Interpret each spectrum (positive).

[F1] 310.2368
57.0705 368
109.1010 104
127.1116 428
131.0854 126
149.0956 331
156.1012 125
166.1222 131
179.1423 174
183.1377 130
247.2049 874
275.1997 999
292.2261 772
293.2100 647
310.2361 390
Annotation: Composition C18H32NO3+; not identified further. Estimated probability 0.96. It comes off at 13.9 min.

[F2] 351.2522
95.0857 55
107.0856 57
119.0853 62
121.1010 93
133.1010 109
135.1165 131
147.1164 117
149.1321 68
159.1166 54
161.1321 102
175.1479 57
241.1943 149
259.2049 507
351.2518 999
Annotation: Composition C21H35O4+; not identified further. Estimated probability 1.00. It comes off at 11.9 min.

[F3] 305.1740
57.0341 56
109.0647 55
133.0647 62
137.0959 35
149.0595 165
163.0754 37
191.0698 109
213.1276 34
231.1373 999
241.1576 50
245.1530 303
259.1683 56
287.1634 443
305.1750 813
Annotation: Composition C18H25O4+; not identified further. Estimated probability 1.00. It comes off at 11.2 min.

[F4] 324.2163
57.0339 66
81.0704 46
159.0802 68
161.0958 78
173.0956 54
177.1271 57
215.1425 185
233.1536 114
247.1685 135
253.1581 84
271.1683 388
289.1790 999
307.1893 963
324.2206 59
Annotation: Likely formula C18H26O4 ([M+NH4]+, ion C18H30NO4+). Estimated probability 0.93. It comes off at 11.3 min.

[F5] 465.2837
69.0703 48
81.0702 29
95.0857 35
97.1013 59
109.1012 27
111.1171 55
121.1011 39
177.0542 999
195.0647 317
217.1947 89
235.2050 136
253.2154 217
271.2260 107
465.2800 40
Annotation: Likely formula C26H40O7 ([M+H]+, ion C26H41O7+). Estimated probability 0.93. It comes off at 13.4 min.
Possible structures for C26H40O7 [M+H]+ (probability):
  COc1cc(C=CC(=O)OC(CCCCCCO)CCCCCCCCC(=O)O)ccc1O (in silico), p=0.09
  COc1cc(C=CC(=O)OCCCCCCC(O)CCCCCCCCC(=O)O)ccc1O (in silico), p=0.03
  other, p=0.88

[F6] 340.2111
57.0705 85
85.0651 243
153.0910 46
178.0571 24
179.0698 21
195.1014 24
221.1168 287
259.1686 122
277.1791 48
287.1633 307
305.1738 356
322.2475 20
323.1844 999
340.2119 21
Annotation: Likely formula C18H26O5 ([M+NH4]+, ion C18H30NO5+). Estimated probability 0.97. It comes off at 13.3 min.

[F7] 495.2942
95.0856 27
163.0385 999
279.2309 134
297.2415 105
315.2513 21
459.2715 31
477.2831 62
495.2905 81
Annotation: Composition C27H43O8+; not identified further. Estimated probability 0.99. It comes off at 12.4 min.

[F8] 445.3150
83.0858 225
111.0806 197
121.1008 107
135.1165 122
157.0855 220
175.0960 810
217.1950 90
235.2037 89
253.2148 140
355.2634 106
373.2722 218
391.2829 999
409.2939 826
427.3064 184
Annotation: Likely formula C24H44O7 ([M+H]+, ion C24H45O7+). Class: Fatty Acyls. Estimated probability 0.84. It comes off at 13.4 min.

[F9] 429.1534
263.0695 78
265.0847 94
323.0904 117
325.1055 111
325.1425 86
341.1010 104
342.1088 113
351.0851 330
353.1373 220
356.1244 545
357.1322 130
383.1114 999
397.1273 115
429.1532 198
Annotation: Composition C23H25O8+; not identified further. Estimated probability 0.99. It comes off at 11.5 min.

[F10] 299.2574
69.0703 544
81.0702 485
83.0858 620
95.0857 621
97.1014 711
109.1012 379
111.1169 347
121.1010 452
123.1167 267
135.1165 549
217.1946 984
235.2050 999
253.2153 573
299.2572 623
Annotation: Composition C18H35O3+; not identified further. Class: Fatty Acyls. Estimated probability 1.00. It comes off at 13.7 min.

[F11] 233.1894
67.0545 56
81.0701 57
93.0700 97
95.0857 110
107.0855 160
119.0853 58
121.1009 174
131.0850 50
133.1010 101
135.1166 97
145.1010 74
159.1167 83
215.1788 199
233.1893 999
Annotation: Composition C16H25O+; not identified further. Estimated probability 1.00. It comes off at 11.1 min.

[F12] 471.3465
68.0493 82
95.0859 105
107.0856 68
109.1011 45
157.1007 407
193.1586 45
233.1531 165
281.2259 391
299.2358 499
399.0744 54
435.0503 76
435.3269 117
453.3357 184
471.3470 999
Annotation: Composition C30H47O4+; not identified further. Estimated probability 1.00. It comes off at 14.0 min.

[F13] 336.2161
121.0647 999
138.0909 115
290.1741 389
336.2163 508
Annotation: Likely formula C19H29NO4 ([M+H]+, ion C19H30NO4+). Estimated probability 0.86. It comes off at 11.3 min.

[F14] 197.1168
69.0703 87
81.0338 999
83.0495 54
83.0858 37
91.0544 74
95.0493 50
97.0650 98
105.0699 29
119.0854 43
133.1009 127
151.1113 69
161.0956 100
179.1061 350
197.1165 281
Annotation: Composition C11H17O3+; not identified further. Estimated probability 1.00. It comes off at 13.9 min.

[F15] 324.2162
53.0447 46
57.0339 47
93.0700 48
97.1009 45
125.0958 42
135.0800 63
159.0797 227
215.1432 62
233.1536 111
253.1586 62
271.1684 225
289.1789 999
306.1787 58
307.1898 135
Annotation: Composition C18H30NO4+; not identified further. Estimated probability 1.00. It comes off at 12.2 min.

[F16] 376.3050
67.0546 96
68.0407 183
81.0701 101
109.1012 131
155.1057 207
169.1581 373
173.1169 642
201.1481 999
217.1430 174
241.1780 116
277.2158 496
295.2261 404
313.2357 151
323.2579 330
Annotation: Likely formula C20H38O5 ([M+NH4]+, ion C20H42NO5+). Estimated probability 0.93. It comes off at 13.1 min.

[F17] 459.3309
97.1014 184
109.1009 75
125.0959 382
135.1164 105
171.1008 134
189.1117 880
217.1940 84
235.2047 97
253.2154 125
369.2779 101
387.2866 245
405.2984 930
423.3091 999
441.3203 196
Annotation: Likely formula C25H46O7 ([M+H]+, ion C25H47O7+). Class: Fatty Acyls. Estimated probability 0.99. It comes off at 14.1 min.

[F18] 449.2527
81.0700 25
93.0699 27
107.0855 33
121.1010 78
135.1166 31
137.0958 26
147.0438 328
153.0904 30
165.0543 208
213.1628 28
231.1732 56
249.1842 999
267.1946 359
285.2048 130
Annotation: Likely formula C25H36O7 ([M+H]+, ion C25H37O7+). Estimated probability 0.86. It comes off at 12.9 min.

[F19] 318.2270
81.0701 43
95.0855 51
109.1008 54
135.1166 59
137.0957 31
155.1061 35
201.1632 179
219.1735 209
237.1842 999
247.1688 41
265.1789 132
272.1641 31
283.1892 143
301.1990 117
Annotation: Composition C16H32NO5+; not identified further. Estimated probability 1.00. It comes off at 10.9 min.

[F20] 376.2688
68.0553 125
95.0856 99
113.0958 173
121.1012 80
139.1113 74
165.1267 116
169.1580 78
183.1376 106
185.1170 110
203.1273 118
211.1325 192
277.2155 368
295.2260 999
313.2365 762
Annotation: Composition C19H38NO6+; not identified further. Class: Fatty Acyls. Estimated probability 0.98. It comes off at 13.0 min.

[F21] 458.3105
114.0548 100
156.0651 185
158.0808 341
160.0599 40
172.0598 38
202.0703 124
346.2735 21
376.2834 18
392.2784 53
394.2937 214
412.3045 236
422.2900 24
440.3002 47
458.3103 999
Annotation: Composition C24H44NO7+; not identified further. Estimated probability 0.98. It comes off at 13.6 min.

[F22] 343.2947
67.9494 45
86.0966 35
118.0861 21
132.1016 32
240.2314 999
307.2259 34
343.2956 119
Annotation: Composition C19H39N2O3+; not identified further. Class: Carboxylic acids and derivatives. Estimated probability 1.00. It comes off at 12.0 min.

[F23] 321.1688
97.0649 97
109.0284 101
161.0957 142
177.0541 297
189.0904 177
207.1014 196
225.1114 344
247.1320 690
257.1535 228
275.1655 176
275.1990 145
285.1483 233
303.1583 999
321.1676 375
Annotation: Likely formula C18H24O5 ([M+H]+, ion C18H25O5+). Estimated probability 0.82. It comes off at 12.0 min.

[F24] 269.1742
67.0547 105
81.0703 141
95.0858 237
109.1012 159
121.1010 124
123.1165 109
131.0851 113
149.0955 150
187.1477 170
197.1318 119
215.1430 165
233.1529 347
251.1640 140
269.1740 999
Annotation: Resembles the [M+H-H2O]+ spectrum of FA 18:2;O3 (m/z 311.2217); the precursor differs by -C3H6. 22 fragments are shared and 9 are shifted. Ion formula C15H25O4+. The formula is firmer than the structure. It comes off at 11.9 min.

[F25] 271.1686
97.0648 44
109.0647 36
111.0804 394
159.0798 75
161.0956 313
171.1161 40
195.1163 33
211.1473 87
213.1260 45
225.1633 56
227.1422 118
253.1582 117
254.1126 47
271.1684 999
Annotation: Composition C18H23O2+; not identified further. Estimated probability 1.00. It comes off at 13.8 min.

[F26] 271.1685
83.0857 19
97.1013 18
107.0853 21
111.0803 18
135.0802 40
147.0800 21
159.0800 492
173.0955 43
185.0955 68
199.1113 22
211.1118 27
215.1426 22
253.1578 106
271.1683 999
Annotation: Composition C18H23O2+; not identified further. Estimated probability 1.00. It comes off at 12.3 min.

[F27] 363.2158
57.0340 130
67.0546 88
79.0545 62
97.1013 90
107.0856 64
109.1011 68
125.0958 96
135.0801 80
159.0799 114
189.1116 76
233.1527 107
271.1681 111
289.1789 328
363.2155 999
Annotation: Composition C21H31O5+; not identified further. Estimated probability 0.99. It comes off at 11.4 min.

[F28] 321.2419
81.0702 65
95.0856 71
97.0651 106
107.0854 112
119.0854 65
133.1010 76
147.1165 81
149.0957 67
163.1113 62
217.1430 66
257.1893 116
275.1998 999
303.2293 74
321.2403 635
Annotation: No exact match. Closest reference: FA 18:2;O3 ([M+H-2H2O]+ 293.2111), shifted by +28.0313 (+C2H4). 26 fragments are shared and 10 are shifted. Ion formula C20H33O3+. Probably C2H4 more (chain two carbons longer, or two methyls); the site is not known. The formula is firmer than the structure. It comes off at 12.6 min.

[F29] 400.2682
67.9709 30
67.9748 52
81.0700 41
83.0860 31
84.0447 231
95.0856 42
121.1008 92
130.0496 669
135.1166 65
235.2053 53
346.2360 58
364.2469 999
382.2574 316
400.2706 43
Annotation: Composition C21H38NO6+; not identified further. Estimated probability 0.99. It comes off at 11.1 min.
Possible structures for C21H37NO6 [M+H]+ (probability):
  O=C(O)C1CCC(=O)N1C(=O)CCCCCCCCCCCCCC(O)CO (in silico), p=0.04
  CCCCCCC(O)C(O)CCCCCCCC(=O)N1C(=O)CCC1C(=O)O (in silico), p=0.04
  O=C(O)C1CCC(=O)N1C(=O)CCCCCCCCC(O)CCCCCCO (in silico), p=0.03
  other, p=0.89

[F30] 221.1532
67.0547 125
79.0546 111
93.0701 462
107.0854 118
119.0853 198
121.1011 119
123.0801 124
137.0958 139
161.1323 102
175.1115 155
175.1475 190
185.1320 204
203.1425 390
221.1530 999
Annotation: Composition C14H21O2+; not identified further. Estimated probability 0.99. It comes off at 11.1 min.

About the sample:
Organism: Solanum cladotrichum
MS platform: Q Exactive Plus
Preparation in this study: Herbarium plant material extracted; LC-MS/MS on Q Exactive Plus in positive mode.
Material: herbarium plant specimen
Method: positive mode, Q Exactive Plus
Study: RFA Herbarium Solanum samples 2018
Repository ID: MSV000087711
